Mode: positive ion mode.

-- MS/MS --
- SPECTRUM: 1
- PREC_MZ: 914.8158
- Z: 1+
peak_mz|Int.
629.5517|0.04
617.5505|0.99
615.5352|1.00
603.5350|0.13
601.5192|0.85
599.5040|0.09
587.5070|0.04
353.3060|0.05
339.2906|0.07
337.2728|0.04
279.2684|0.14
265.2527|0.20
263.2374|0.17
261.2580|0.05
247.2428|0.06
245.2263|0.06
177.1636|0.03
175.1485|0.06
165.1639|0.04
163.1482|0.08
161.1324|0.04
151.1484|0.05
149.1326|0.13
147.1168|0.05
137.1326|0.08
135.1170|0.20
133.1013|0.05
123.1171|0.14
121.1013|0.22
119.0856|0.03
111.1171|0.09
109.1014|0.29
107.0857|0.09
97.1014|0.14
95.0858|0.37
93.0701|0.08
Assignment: [M+NH4]+ of TG 55:4, C58H104O6 (rule-based lipid annotation). Sum composition; the individual chains are not resolved. Eluted at 4247 s.
Peaks: 617.5505: C40H73O4+; 615.5352: C40H71O4+; 603.5350: C39H71O4+; 601.5192: C39H69O4+; 599.5040: C39H67O4+; 353.3060: C22H41O3+; 339.2906: C21H39O3+; 337.2728: C21H37O3+; 279.2684: C19H35O+; 265.2527: C18H33O+; 263.2374: C18H31O+; 261.2580: C19H33+; 247.2428: C18H31+; 245.2263: C18H29+; 175.1485: C13H19+; 165.1639: C12H21+; 163.1482: C12H19+; 161.1324: C12H17+; 151.1484: C11H19+; 149.1326: C11H17+; 147.1168: C11H15+; 137.1326: C10H17+; 135.1170: C10H15+; 133.1013: C10H13+; 123.1171: C9H15+; 121.1013: C9H13+; 111.1171: C8H15+; 109.1014: C8H13+; 107.0857: C8H11+; 97.1014: C7H13+; 95.0858: C7H11+; 93.0701: C7H9+

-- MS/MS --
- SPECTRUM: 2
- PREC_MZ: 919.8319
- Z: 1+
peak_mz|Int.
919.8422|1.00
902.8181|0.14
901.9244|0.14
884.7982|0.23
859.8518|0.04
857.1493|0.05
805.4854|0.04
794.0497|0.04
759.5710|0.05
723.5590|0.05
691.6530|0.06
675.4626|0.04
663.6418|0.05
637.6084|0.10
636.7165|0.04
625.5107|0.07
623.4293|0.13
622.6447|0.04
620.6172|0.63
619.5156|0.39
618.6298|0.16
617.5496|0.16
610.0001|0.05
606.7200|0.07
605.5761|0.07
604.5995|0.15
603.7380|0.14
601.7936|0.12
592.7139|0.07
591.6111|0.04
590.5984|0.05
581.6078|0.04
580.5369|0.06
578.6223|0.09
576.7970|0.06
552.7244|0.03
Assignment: Unassigned. Eluted at 4251 s.

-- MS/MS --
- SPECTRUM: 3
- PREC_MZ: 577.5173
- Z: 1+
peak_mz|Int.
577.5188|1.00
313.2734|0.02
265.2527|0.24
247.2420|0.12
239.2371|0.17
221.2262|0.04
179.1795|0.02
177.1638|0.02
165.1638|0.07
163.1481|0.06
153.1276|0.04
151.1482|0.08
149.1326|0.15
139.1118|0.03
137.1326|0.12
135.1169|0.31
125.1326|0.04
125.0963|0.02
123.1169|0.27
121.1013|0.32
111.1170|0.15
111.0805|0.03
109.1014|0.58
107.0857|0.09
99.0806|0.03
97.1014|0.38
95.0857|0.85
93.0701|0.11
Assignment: The ion is C37H69O4+. Confidence 1.00. Eluted at 4259 s.
Peaks: 577.5188: precursor; 265.2527: C18H33O+; 247.2420: C18H31+; 239.2371: C16H31O+; 221.2262: C16H29+; 165.1638: C12H21+; 163.1481: C12H19+; 153.1276: C10H17O+; 151.1482: C11H19+; 149.1326: C11H17+; 139.1118: C9H15O+; 137.1326: C10H17+; 135.1169: C10H15+; 125.1326: C9H17+; 123.1169: C9H15+; 121.1013: C9H13+; 111.1170: C8H15+; 109.1014: C8H13+; 107.0857: C8H11+; 97.1014: C7H13+; 95.0857: C7H11+; 93.0701: C7H9+

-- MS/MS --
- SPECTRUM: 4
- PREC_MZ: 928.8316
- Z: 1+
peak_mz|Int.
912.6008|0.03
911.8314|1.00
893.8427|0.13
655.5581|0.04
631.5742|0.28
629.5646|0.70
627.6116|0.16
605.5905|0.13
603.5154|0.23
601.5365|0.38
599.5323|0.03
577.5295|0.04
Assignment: The ion is C59H110NO6+. Confidence 0.96. Eluted at 4275 s.
Peaks: 911.8314: C59H109NO5+•; 627.6116: C43H79O2+

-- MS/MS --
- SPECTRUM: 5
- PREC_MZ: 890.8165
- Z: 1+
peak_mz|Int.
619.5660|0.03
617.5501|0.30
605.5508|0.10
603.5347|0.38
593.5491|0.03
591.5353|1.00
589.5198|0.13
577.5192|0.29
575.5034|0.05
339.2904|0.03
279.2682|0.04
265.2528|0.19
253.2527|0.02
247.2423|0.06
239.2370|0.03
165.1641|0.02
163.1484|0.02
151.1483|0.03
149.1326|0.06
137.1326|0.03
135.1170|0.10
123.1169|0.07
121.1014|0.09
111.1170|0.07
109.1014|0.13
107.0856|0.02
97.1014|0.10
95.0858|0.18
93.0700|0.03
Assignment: Level 3: TG 53:2 | C56H104O6 | [M+NH4]+. Only the total of carbons and double bonds is known. Eluted at 4277 s.
Peaks: 617.5501: C40H73O4+; 605.5508: C39H73O4+; 603.5347: C39H71O4+; 591.5353: C38H71O4+; 589.5198: C38H69O4+; 577.5192: C37H69O4+; 575.5034: C37H67O4+; 265.2528: C18H33O+; 247.2423: C18H31+; 149.1326: C11H17+; 135.1170: C10H15+; 123.1169: C9H15+; 121.1014: C9H13+; 111.1170: C8H15+; 109.1014: C8H13+; 97.1014: C7H13+; 95.0858: C7H11+

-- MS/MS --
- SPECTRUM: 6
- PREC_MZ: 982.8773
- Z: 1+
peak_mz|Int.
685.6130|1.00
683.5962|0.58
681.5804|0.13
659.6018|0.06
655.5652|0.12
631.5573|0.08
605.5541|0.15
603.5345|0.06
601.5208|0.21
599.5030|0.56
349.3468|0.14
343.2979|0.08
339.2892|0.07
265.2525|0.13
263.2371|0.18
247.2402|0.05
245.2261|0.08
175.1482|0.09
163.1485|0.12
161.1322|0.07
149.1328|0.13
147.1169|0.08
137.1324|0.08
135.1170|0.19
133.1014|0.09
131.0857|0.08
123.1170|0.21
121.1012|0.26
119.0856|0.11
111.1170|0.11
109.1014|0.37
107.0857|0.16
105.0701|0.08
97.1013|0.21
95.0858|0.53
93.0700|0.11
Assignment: triacylglycerol; TG 60:5; C63H112O6; [M+NH4]+. Only the total of carbons and double bonds is known. Eluted at 4318 s.
Peaks: 685.6130: C45H81O4+; 683.5962: C45H79O4+; 681.5804: C45H77O4+; 655.5652: C43H75O4+; 603.5345: C39H71O4+; 601.5208: C39H69O4+; 599.5030: C39H67O4+; 349.3468: C24H45O+; 339.2892: C21H39O3+; 265.2525: C18H33O+; 263.2371: C18H31O+; 245.2261: C18H29+; 175.1482: C13H19+; 163.1485: C12H19+; 161.1322: C12H17+; 149.1328: C11H17+; 147.1169: C11H15+; 137.1324: C10H17+; 135.1170: C10H15+; 133.1014: C10H13+; 131.0857: C10H11+; 123.1170: C9H15+; 121.1012: C9H13+; 119.0856: C9H11+; 111.1170: C8H15+; 109.1014: C8H13+; 107.0857: C8H11+; 105.0701: C8H9+; 97.1013: C7H13+; 95.0858: C7H11+; 93.0700: C7H9+

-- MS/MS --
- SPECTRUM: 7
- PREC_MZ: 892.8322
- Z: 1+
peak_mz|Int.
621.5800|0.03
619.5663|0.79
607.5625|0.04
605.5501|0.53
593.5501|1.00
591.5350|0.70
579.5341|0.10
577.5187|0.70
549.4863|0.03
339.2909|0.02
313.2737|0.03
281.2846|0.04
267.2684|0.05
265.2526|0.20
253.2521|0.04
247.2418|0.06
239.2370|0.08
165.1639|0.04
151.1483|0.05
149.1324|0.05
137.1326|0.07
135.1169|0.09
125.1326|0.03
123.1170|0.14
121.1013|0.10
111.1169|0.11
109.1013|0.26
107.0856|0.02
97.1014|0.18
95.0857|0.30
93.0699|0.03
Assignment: Level 3: TG 53:1 | C56H106O6 | [M+NH4]+. Eluted at 4324 s.
Peaks: 619.5663: C40H75O4+; 605.5501: C39H73O4+; 593.5501: C38H73O4+; 591.5350: C38H71O4+; 579.5341: C37H71O4+; 577.5187: C37H69O4+; 267.2684: C18H35O+; 265.2526: C18H33O+; 253.2521: C17H33O+; 247.2418: C18H31+; 239.2370: C16H31O+; 151.1483: C11H19+; 149.1324: C11H17+; 137.1326: C10H17+; 135.1169: C10H15+; 123.1170: C9H15+; 121.1013: C9H13+; 111.1169: C8H15+; 109.1013: C8H13+; 97.1014: C7H13+; 95.0857: C7H11+

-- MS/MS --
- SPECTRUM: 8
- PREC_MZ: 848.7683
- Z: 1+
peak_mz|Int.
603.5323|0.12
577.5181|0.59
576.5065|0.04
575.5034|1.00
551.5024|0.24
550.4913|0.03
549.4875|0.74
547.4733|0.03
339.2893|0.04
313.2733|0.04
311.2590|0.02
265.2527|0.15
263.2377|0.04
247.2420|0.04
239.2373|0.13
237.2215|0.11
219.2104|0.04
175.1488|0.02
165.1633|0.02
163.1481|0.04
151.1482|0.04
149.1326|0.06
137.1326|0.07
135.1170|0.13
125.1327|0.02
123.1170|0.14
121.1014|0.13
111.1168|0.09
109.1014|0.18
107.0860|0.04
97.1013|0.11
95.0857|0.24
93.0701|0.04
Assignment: Lipid: TG 50:2 (C53H98O6, [M+NH4]+). Eluted at 4349 s.
Peaks: 603.5323: C39H71O4+; 577.5181: C37H69O4+; 575.5034: C37H67O4+; 551.5024: C35H67O4+; 549.4875: C35H65O4+; 265.2527: C18H33O+; 263.2377: C18H31O+; 247.2420: C18H31+; 239.2373: C16H31O+; 237.2215: C16H29O+; 149.1326: C11H17+; 137.1326: C10H17+; 135.1170: C10H15+; 123.1170: C9H15+; 121.1014: C9H13+; 111.1168: C8H15+; 109.1014: C8H13+; 97.1013: C7H13+; 95.0857: C7H11+

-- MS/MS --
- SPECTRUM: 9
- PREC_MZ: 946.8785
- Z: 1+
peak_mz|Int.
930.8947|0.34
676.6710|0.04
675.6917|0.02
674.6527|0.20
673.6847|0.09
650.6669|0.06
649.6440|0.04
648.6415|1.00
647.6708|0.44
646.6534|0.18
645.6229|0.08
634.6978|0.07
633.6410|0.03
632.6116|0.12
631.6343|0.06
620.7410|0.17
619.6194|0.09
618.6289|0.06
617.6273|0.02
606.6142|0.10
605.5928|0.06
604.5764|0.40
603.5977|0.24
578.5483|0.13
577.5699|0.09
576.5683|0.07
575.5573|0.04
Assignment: The ion is C60H116NO6+. Class: Glycerolipids. Confidence 0.94. Eluted at 4360 s.
Peaks: 673.6847: C46H89O2+; 647.6708: C44H87O2+; 646.6534: C43H84NO2+; 578.5483: C37H72NO3+

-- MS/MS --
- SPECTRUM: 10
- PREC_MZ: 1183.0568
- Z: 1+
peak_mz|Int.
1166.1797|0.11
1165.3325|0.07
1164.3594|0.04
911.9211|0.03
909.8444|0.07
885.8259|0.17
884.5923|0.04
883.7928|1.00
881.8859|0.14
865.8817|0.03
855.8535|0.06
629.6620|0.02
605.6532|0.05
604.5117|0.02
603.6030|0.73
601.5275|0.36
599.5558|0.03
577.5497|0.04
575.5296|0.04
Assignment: No annotation. Eluted at 4370 s.

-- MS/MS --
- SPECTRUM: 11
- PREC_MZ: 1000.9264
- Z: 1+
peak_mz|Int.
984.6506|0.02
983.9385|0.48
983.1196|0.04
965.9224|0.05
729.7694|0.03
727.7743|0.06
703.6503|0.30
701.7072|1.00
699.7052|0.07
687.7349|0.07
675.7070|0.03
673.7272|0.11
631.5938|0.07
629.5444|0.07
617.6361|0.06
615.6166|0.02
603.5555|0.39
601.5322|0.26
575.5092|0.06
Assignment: The ion is C64H122NO6+. Class: Glycerolipids. Confidence 0.90. Eluted at 4395 s.
Peaks: 703.6503: C45H85NO4+•; 699.7052: C48H91O2+; 687.7349: C48H95O+; 603.5555: C36H75O6+

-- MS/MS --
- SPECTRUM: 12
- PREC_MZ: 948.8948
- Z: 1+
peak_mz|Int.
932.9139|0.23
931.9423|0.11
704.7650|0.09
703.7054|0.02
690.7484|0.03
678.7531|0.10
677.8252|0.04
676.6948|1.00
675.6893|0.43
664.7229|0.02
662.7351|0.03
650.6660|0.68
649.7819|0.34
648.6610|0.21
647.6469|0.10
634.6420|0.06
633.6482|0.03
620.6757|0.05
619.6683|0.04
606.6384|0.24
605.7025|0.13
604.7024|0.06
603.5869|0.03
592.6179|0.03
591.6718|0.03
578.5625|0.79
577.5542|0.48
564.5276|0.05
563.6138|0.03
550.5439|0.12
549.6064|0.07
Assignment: The ion is C60H118NO6+. Confidence 0.96. Eluted at 4397 s.
Peaks: 704.7650: C48H98NO+; 678.7531: C46H96NO+; 676.6948: C45H90NO2+; 577.5542: C38H73O3+

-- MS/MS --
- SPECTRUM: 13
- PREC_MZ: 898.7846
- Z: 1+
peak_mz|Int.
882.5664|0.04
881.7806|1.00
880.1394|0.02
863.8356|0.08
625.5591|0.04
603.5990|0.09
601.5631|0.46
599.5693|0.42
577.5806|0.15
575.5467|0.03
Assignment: The ion is C55H105NNaO6+. This ion alone may not settle the call. Confidence 0.96. Eluted at 4405 s.
Peaks: 881.7806: C55H104NNaO5+•

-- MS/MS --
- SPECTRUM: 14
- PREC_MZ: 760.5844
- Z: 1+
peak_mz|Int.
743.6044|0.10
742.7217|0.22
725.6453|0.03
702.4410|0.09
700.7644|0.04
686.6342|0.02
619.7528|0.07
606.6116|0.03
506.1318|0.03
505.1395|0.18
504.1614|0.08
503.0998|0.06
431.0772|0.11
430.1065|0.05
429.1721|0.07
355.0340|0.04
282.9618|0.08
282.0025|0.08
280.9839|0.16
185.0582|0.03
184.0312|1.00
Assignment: The ion is C42H83NO8P+. Confidence 0.98. Eluted at 4653 s.

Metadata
Organism: Mus musculus
MS platform: LTQ Orbitrap Velos Pro
Study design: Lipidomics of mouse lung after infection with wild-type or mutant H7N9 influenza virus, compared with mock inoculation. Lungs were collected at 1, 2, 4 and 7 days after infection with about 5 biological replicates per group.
Material: lung
Time: 1 days
Method: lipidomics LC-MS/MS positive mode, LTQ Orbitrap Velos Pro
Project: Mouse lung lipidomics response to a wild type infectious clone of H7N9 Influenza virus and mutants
